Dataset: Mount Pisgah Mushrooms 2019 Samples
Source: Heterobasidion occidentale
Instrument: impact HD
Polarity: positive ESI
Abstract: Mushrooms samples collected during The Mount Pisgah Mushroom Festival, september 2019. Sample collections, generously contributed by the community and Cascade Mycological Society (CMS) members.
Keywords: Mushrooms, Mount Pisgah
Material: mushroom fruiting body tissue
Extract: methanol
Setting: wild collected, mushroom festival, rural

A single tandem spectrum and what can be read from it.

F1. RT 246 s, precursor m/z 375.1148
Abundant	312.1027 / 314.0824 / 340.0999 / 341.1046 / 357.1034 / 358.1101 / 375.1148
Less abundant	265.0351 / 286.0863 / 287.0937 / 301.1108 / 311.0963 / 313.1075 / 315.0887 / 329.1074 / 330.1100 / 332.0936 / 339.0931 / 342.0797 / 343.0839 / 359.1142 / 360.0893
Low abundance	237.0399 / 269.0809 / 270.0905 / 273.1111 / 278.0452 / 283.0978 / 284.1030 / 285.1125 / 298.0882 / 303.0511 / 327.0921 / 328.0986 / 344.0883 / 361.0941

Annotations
F1 (375.1148): The ion is best explained as C15H13F2N8O2+.
